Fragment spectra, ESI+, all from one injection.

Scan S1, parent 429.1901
abundant (over 33%): 365.174 [C23H25O4+ (loss of CH2O2 + H2O)] 295.096 [C18H15O4+ (loss of C6H14O3)] 249.091 [C17H13O2+ (loss of C7H16O5)] 211.075 [C14H11O2+] 125.096 [C8H13O+]. less abundant (8 to 33%): 395.280 377.268 327.158 [C20H23O4+ (loss of C4H6O3)] 296.099 277.086 267.102 [C17H15O3+ (loss of C7H14O4)] 257.081 [C15H13O4+ (loss of C9H16O3)] 251.106 [C17H15O2+ (loss of C7H14O5)] 250.094.
Call: Ion formula C24H29O7+; adduct and structure open. RT = 5.2 min

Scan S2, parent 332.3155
abundant (over 33%): 332.315 [C19H42NO3+ (precursor)] 270.279 [C17H36NO+ (loss of C2H6O2)]. less abundant (8 to 33%): 149.060. low abundance (up to 8%): 314.306 [C19H40NO2+ (loss of H2O)] 271.282 150.063 133.101 [C10H13+ (loss of C9H29NO3)] 102.091 93.070 [C7H9+] 91.054 [C7H7+] 88.076 81.070 [C6H9+] 70.065 57.070 [C4H9+].
Call: Ion formula probably C19H42NO3+. RT = 5.6 min

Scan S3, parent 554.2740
abundant (over 33%): 441.206 [C29H29O4+ (loss of C2H11NO4)] 427.190 [C28H27O4+ (loss of C3H13NO4)]. less abundant (8 to 33%): 501.227 [C31H33O6+ (loss of 2 H2O + NH3)] 459.216 [C29H31O5+ (loss of C2H9NO3)] 409.179 [C28H25O3+ (loss of C3H15NO5)] 317.153 [C22H21O2+] 279.137 [C19H19O2+] 267.101 [C17H15O3+] 265.086 [C17H13O3+] 223.075 [C15H11O2+] 161.060 [C10H9O2+] 137.060 [C8H9O2+] 133.065 [C9H9O+] 107.049 [C7H7O+].
Call: Likely formula C31H36O8 ([M+NH4]+, ion C31H40NO8+). RT = 5.4 min

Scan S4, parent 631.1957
abundant (over 33%): 631.195 [C38H31O9+ (precursor)] 613.184 [C38H29O8+ (loss of H2O)] 295.096 [C18H15O4+]. less abundant (8 to 33%): 585.192 [C37H29O7+ (loss of CH2O2)] 571.175 [C36H27O7+ (loss of C2H4O2)] 403.117 [C24H19O6+] 267.101 [C17H15O3+] 227.127 213.091 [C14H13O2+] 211.075 [C14H11O2+] 199.076 [C13H11O2+] 189.112 125.096 [C8H13O+] 97.101 [C7H13+].
Call: Level 4: C38H30O9 | [M+H]+. RT = 5.6 min

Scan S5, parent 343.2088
abundant (over 33%): 343.209 [C16H32NaO6+ (precursor)]. less abundant (8 to 33%): 240.232 163.075 [C10H11O2+ (loss of C6H21NaO4)] 105.033 [C7H5O+]. low abundance (up to 8%): 325.143 307.131 297.112 125.096 [C8H13O+] 121.101 [C9H13+] 109.101 [C8H13+] 107.085 [C8H11+] 95.085 [C7H11+] 81.070 [C6H9+] 59.049 [C3H7O+].
Call: Ion formula C16H32NaO6+; adduct and structure open. This ion alone may not settle the call. RT = 5.2 min

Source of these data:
Source given for the study: built environment
Instrument: Q Exactive
Study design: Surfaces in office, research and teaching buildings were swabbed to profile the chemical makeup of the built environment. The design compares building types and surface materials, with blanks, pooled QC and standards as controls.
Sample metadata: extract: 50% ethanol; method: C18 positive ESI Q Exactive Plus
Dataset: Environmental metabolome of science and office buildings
Tags: built environment
